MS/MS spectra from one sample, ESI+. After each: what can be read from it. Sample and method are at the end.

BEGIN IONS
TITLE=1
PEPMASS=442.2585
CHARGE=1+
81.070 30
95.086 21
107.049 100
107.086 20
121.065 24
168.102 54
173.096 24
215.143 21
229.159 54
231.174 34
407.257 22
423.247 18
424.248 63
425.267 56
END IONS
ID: The ion is C26H36NO5+. Elutes at 5.4 min.
Peak assignments: 81.070 C6H9+ | 95.086 C7H11+ | 107.049 C7H7O+ | 107.086 C8H11+ | 121.065 C8H9O+ | 168.102 C9H14NO2+ | 173.096 C12H13O+ | 215.143 C15H19O+ | 229.159 C16H21O+ | 231.174 C16H23O+ | 424.248 C26H34NO4+

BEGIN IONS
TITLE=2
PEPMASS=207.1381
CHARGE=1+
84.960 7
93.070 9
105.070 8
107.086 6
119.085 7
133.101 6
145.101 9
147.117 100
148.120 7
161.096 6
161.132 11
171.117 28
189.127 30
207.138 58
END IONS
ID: The ion is C13H19O2+. Elutes at 5.4 min.
Peak assignments: 93.070 C7H9+ | 105.070 C8H9+ | 107.086 C8H11+ | 119.085 C9H11+ | 145.101 C11H13+ | 161.096 C11H13O+ | 161.132 C12H17+ | 171.117 C13H15+ | 189.127 C13H17O+ | 207.138 C13H19O2+ precursor

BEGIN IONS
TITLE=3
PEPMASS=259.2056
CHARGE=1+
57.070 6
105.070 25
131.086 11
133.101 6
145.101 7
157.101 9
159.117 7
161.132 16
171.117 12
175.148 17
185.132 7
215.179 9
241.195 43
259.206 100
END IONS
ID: The ion is C18H27O+. Class: Fatty Acyls. Elutes at 5.4 min.
Peak assignments: 57.070 C4H9+ | 105.070 C8H9+ | 131.086 C10H11+ | 145.101 C11H13+ | 157.101 C12H13+ | 159.117 C12H15+ | 161.132 C12H17+ | 171.117 C13H15+ | 175.148 C13H19+ | 185.132 C14H17+ | 215.179 C16H23+ | 241.195 C18H25+ | 259.206 C18H27O+ precursor

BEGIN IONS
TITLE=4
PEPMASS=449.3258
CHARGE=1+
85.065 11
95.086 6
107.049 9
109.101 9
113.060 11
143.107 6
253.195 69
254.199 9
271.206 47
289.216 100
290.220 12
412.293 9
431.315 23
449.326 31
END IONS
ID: C27H45O5+; most likely C27H44O5 as [M+H]+. No structure assigned. Class: Steroids and steroid derivatives. Elutes at 5.4 min.
Peak assignments: 85.065 C5H9O+ | 95.086 C7H11+ | 107.049 C7H7O+ | 109.101 C8H13+ | 113.060 C6H9O2+ | 143.107 C8H15O2+ | 271.206 C19H27O+ | 289.216 C19H29O2+ | 431.315 C27H43O4+ | 449.326 C27H45O5+ precursor

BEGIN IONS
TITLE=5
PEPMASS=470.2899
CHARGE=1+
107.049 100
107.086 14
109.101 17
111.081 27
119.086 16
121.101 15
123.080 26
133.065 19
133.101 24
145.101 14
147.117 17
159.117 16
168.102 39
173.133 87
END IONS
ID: The ion is C28H40NO5+. Elutes at 5.4 min.
Peak assignments: 107.049 C7H7O+ | 107.086 C8H11+ | 109.101 C8H13+ | 111.081 C7H11O+ | 119.086 C9H11+ | 123.080 C8H11O+ | 133.065 C9H9O+ | 145.101 C11H13+ | 159.117 C12H15+ | 168.102 C9H14NO2+ | 173.133 C13H17+

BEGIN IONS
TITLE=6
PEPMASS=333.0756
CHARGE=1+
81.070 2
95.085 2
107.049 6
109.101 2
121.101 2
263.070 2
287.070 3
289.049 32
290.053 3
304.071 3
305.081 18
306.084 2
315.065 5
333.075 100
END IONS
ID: The ion is C20H13O5+. Elutes at 5.4 min.
Peak assignments: 263.070 C17H11O3+ | 287.070 C19H11O3+ | 305.081 C19H13O4+ | 315.065 C20H11O4+ | 333.075 C20H13O5+ precursor

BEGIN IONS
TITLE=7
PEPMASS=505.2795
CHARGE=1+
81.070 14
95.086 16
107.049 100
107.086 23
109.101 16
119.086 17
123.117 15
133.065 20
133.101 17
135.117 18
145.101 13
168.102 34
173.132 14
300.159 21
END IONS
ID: The ion is C28H41O8+. Elutes at 5.4 min.
Peak assignments: 81.070 C6H9+ | 95.086 C7H11+ | 107.049 C7H7O+ | 107.086 C8H11+ | 109.101 C8H13+ | 119.086 C9H11+ | 123.117 C9H15+ | 133.065 C9H9O+ | 145.101 C11H13+ | 173.132 C13H17+

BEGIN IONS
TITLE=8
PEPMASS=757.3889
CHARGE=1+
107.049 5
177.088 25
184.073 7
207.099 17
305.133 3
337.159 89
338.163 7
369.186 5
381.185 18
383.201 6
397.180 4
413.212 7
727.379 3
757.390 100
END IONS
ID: No confident match or formula. Elutes at 5.5 min.

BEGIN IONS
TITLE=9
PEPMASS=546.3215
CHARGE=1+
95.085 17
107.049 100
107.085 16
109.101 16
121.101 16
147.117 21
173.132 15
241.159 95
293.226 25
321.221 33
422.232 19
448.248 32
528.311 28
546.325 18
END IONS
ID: The ion is C34H44NO5+. Elutes at 5.5 min.
Peak assignments: 95.085 C7H11+ | 107.049 C7H7O+ | 107.085 C8H11+ | 109.101 C8H13+ | 173.132 C13H17+ | 241.159 C17H21O+ | 293.226 C22H29+ | 321.221 C23H29O+ | 422.232 C26H32NO4+ | 448.248 C28H34NO4+ | 528.311 C34H42NO4+ | 546.325 C34H44NO5+ precursor

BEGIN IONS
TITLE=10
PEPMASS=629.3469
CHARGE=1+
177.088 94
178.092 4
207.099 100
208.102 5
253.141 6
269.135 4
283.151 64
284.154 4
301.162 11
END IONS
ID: Unassigned. Elutes at 5.5 min.

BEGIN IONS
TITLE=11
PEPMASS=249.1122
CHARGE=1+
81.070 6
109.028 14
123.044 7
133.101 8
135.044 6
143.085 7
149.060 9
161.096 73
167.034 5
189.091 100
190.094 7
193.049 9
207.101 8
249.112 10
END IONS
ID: The ion is C14H17O4+. Elutes at 5.5 min.
Peak assignments: 81.070 C6H9+ | 109.028 C6H5O2+ | 123.044 C7H7O2+ | 135.044 C8H7O2+ | 143.085 C11H11+ | 149.060 C9H9O2+ | 161.096 C11H13O+ | 167.034 C8H7O4+ | 189.091 C12H13O2+ | 193.049 C10H9O4+ | 207.101 C12H15O3+ | 249.112 C14H17O4+ precursor

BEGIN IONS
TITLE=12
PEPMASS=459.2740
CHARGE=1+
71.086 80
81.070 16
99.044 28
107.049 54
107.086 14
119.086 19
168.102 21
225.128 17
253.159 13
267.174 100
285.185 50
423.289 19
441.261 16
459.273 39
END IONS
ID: The ion is C27H39O6+. Elutes at 5.5 min.
Peak assignments: 71.086 C5H11+ | 81.070 C6H9+ | 99.044 C5H7O2+ | 107.049 C7H7O+ | 107.086 C8H11+ | 119.086 C9H11+ | 225.128 C16H17O+ | 253.159 C18H21O+ | 267.174 C19H23O+ | 285.185 C19H25O2+ | 459.273 C27H39O6+ precursor

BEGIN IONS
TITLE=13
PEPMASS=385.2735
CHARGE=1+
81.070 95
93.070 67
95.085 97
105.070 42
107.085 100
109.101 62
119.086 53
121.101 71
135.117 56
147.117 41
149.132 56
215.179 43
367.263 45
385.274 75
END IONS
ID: The ion is C25H37O3+. Elutes at 5.6 min.
Peak assignments: 81.070 C6H9+ | 93.070 C7H9+ | 95.085 C7H11+ | 105.070 C8H9+ | 107.085 C8H11+ | 109.101 C8H13+ | 119.086 C9H11+ | 149.132 C11H17+ | 215.179 C16H23+ | 367.263 C25H35O2+ | 385.274 C25H37O3+ precursor

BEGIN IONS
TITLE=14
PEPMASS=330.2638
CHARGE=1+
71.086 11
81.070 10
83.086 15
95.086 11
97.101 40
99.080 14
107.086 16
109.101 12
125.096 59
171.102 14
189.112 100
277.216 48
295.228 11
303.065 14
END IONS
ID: C18H36NO4+; most likely C18H32O4 as [M+NH4]+. No structure assigned. Class: Fatty Acyls. Elutes at 5.6 min.
Peak assignments: 71.086 C5H11+ | 81.070 C6H9+ | 83.086 C6H11+ | 95.086 C7H11+ | 97.101 C7H13+ | 99.080 C6H11O+ | 107.086 C8H11+ | 109.101 C8H13+ | 125.096 C8H13O+ | 171.102 C9H15O3+ | 189.112 C9H17O4+ | 277.216 C18H29O2+

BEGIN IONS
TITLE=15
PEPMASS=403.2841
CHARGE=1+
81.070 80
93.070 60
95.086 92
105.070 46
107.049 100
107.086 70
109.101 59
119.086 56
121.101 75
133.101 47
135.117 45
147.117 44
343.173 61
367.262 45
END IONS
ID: The ion is C25H39O4+. Elutes at 5.6 min.
Candidates for C25H38O4 [M+H]+, with the chance of each: 0.50 terpestacin, CC1=CCC2(C)C(=O)C(O)=C(C(C)CO)C2CC=C(C)C(O)CCC(C)=CCC1 | 0.50 other
Peak assignments: 81.070 C6H9+ | 93.070 C7H9+ | 95.086 C7H11+ | 105.070 C8H9+ | 107.049 C7H7O+ | 107.086 C8H11+ | 109.101 C8H13+ | 119.086 C9H11+ | 367.262 C25H35O2+

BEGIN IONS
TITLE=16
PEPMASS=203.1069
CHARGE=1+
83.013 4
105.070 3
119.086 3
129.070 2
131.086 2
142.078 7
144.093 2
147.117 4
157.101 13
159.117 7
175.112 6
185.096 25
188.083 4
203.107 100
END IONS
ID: The ion is C13H15O2+. Elutes at 5.6 min.
Peak assignments: 83.013 C4H3O2+ | 105.070 C8H9+ | 119.086 C9H11+ | 129.070 C10H9+ | 131.086 C10H11+ | 142.078 C11H10+• | 157.101 C12H13+ | 159.117 C12H15+ | 175.112 C12H15O+ | 185.096 C13H13O+ | 188.083 C12H12O2+• | 203.107 C13H15O2+ precursor

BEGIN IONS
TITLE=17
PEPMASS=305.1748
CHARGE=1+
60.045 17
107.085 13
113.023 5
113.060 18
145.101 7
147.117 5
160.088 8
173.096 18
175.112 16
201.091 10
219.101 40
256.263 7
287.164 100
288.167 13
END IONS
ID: The ion is C18H25O4+. Elutes at 5.6 min.
Peak assignments: 107.085 C8H11+ | 113.023 C5H5O3+ | 113.060 C6H9O2+ | 145.101 C11H13+ | 173.096 C12H13O+ | 175.112 C12H15O+ | 201.091 C13H13O2+ | 219.101 C13H15O3+ | 287.164 C18H23O3+

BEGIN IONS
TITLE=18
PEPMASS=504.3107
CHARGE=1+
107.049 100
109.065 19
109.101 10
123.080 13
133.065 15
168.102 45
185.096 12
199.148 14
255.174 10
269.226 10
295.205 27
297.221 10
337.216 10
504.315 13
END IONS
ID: The ion is C32H42NO4+. This ion alone may not settle the call. Elutes at 5.6 min.
Peak assignments: 107.049 C7H7O+ | 109.065 C7H9O+ | 109.101 C8H13+ | 123.080 C8H11O+ | 133.065 C9H9O+ | 168.102 C9H14NO2+ | 185.096 C13H13O+ | 199.148 C15H19+ | 255.174 C18H23O+ | 269.226 C20H29+ | 295.205 C21H27O+ | 297.221 C21H29O+ | 337.216 C23H29O2+ | 504.315 C32H42NO4+ precursor

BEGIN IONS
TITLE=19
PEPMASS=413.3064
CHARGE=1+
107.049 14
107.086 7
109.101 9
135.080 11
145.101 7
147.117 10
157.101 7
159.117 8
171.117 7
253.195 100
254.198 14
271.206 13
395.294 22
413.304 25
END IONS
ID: The ion is C27H41O3+. Class: Steroids and steroid derivatives. Elutes at 5.6 min.
Peak assignments: 107.049 C7H7O+ | 107.086 C8H11+ | 109.101 C8H13+ | 135.080 C9H11O+ | 145.101 C11H13+ | 157.101 C12H13+ | 159.117 C12H15+ | 171.117 C13H15+ | 253.195 C19H25+ | 271.206 C19H27O+ | 395.294 C27H39O2+ | 413.304 C27H41O3+ precursor

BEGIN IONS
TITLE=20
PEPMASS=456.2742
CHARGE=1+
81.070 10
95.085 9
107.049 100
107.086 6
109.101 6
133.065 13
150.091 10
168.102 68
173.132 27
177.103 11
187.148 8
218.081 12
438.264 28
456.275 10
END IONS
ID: The ion is C27H38NO5+. Elutes at 5.7 min.
Peak assignments: 81.070 C6H9+ | 95.085 C7H11+ | 107.049 C7H7O+ | 107.086 C8H11+ | 109.101 C8H13+ | 133.065 C9H9O+ | 150.091 C9H12NO+ | 168.102 C9H14NO2+ | 173.132 C13H17+ | 187.148 C14H19+ | 218.081 C12H12NO3+ | 438.264 C27H36NO4+ | 456.275 C27H38NO5+ precursor

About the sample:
Source: Alternaria
MS platform: Q Exactive
Preparation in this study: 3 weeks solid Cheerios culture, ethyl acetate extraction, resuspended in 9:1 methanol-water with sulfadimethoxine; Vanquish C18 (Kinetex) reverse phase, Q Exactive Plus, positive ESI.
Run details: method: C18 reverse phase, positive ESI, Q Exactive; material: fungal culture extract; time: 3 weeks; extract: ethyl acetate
Study: Chemical and Genetic Fungal Diversity
Repository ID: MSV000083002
